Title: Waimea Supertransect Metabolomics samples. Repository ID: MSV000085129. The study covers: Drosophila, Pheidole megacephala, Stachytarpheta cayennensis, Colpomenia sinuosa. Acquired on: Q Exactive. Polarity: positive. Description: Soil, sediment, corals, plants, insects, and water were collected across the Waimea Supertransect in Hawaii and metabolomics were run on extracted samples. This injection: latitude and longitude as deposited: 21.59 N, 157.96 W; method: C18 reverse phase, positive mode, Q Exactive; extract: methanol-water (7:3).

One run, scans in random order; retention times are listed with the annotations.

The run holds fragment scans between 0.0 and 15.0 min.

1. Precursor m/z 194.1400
85.0767 33 C4H9N2+
95.0609 25 C5H7N2+ (loss of C4H9N3)
110.0717 66 C5H8N3+ (loss of C4H8N2)
111.0920 67 C6H11N2+ (loss of C3H5N3)
112.0873 81 C5H10N3+ (loss of C4H6N2)
136.0870 100
151.0974 33 C7H11N4+ (loss of C2H5N)
153.1134 60 C7H13N4+ (loss of C2H3N)
177.1135 80
194.1403 91 precursor
2. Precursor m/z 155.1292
85.9460 7
98.0718 18 C4H8N3+ (loss of C3H7N)
112.0873 26 C5H10N3+ (loss of C2H5N)
113.9640 10
114.1029 30 C5H12N3+ (loss of C2H3N)
131.9510 6
131.9614 14
138.1024 8 C7H12N3+ (loss of NH3)
149.9722 7
155.1291 100 precursor
3. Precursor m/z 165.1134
83.0610 28 C4H7N2+ (loss of C4H6N2)
97.0765 18 C5H9N2+ (loss of C3H4N2)
107.0608 13 C6H7N2+ (loss of C2H6N2)
122.0715 37
123.0920 14 C7H11N2+ (loss of CH2N2)
124.0871 47
125.0950 16
138.1026 15 C7H12N3+ (loss of HCN)
148.0869 36 C8H10N3+ (loss of NH3)
165.1135 100 precursor
4. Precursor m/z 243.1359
120.0559 6
161.0822 88 C8H9N4+ (loss of C4H6N2)
179.0928 26
202.1088 100 C10H12N5+ (loss of C2H3N)
220.1194 51
243.1355 15 precursor
5. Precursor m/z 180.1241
97.0765 32 C5H9N2+ (loss of C3H5N3)
111.0920 12 C6H11N2+ (loss of C2H3N3)
112.0873 45 C5H10N3+ (loss of C3H4N2)
122.0716 14
137.0821 17 C6H9N4+ (loss of C2H5N)
137.1073 12
138.1026 45 C7H12N3+ (loss of CH2N2)
139.0978 45 C6H11N4+ (loss of C2H3N)
163.0974 17 C8H11N4+ (loss of NH3)
180.1244 100 precursor
6. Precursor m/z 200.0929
118.0402 37 C6H4N3+ (loss of C4H6N2)
120.0559 12
132.0558 21 C7H6N3+ (loss of C3H4N2)
133.0634 22 C7H7N3+•
136.0507 19
146.0710 10 C8H8N3+ (loss of C2H2N2)
159.0666 55 C8H7N4+ (loss of C2H3N)
160.0744 94 C8H8N4+•
173.0823 31 C9H9N4+ (loss of HCN)
200.0927 100 precursor
7. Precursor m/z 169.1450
84.0814 22 C5H10N+ (loss of C3H7N3)
85.0767 24 C4H9N2+ (loss of C4H8N2)
110.0716 28 C5H8N3+ (loss of C3H9N)
111.0921 100 C6H11N2+ (loss of C2H6N2)
112.0875 18 C5H10N3+ (loss of C3H7N)
125.0824 16 C5H9N4+ (loss of C3H8)
126.1030 18 C6H12N3+ (loss of C2H5N)
128.1184 17 C6H14N3+ (loss of C2H3N)
152.1182 25 C8H14N3+ (loss of NH3)
169.1454 72 precursor
8. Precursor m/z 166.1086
123.0917 3
124.0872 9
125.0824 100 C5H9N4+ (loss of C2H3N)
149.0822 18 C7H9N4+ (loss of NH3)
166.1088 26 precursor
9. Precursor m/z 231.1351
110.0717 32 C5H8N3+
112.0875 26 C5H10N3+
122.0714 27
148.0869 33 C8H10N3+ (loss of C3H5N3)
149.0821 49 C7H9N4+ (loss of C4H6N2)
151.0984 24 C7H11N4+ (loss of C4H4N2)
189.1133 30 C10H13N4+ (loss of CH2N2)
190.1086 46 C9H12N5+ (loss of C2H3N)
191.1165 27 C9H13N5+•
231.1356 100 precursor
10. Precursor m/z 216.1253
95.0609 11 C5H7N2+
107.0608 10 C6H7N2+
134.0716 36
148.0870 13 C8H10N3+ (loss of C3H4N2)
173.0824 10 C9H9N4+ (loss of C2H5N)
175.0979 42 C9H11N4+ (loss of C2H3N)
176.1058 42 C9H12N4+•
189.1135 22 C10H13N4+ (loss of HCN)
199.0985 11 C11H11N4+ (loss of NH3)
216.1248 100 precursor
11. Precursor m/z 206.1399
97.0766 28 C5H9N2+
112.0873 36 C5H10N3+ (loss of C5H6N2)
123.0918 28 C7H11N2+ (loss of C3H5N3)
124.0872 33
148.0869 34 C8H10N3+ (loss of C2H6N2)
163.0979 35 C8H11N4+ (loss of C2H5N)
164.0930 39 C7H10N5+ (loss of C3H6)
165.1134 38 C8H13N4+ (loss of C2H3N)
189.1134 52 C10H13N4+ (loss of NH3)
206.1400 100 precursor
12. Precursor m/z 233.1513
110.0717 46 C5H8N3+
112.0873 47 C5H10N3+
124.0874 37
149.0821 36 C7H9N4+ (loss of C4H8N2)
150.1026 41 C8H12N3+ (loss of C3H5N3)
151.0978 65 C7H11N4+ (loss of C4H6N2)
175.0978 34 C9H11N4+ (loss of C2H6N2)
192.1243 29 C9H14N5+ (loss of C2H3N)
216.1244 39 C11H14N5+ (loss of NH3)
233.1514 100 precursor

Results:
1 (194.1400): Ion formula C9H16N5+; adduct and structure open. Retention time: 681 s.
2 (155.1292): Ion formula C7H15N4+; adduct and structure open. Retention time: 853 s.
3 (165.1134): Ion formula C8H13N4+; adduct and structure open. Retention time: 649 s.
4 (243.1359): Ion formula C12H15N6+; adduct and structure open. This ion alone may not settle the call. Retention time: 620 s.
5 (180.1241): Best ion formula, uncertain: C8H14N5+. Retention time: 647 s.
6 (200.0929): Ion formula C10H10N5+; adduct and structure open. Retention time: 724 s.
7 (169.1450): Ion formula C8H17N4+; adduct and structure open. Retention time: 620 s.
8 (166.1086): Ion formula C7H12N5+; adduct and structure open. Retention time: 638 s.
9 (231.1351): Ion formula C11H15N6+; adduct and structure open. This ion alone may not settle the call. Retention time: 695 s.
10 (216.1253): Ion formula C11H14N5+; adduct and structure open. Retention time: 848 s.
11 (206.1399): Ion formula C10H16N5+; adduct and structure open. Retention time: 678 s.
12 (233.1513): Ion formula C11H17N6+; adduct and structure open. This ion alone may not settle the call. Retention time: 666 s.
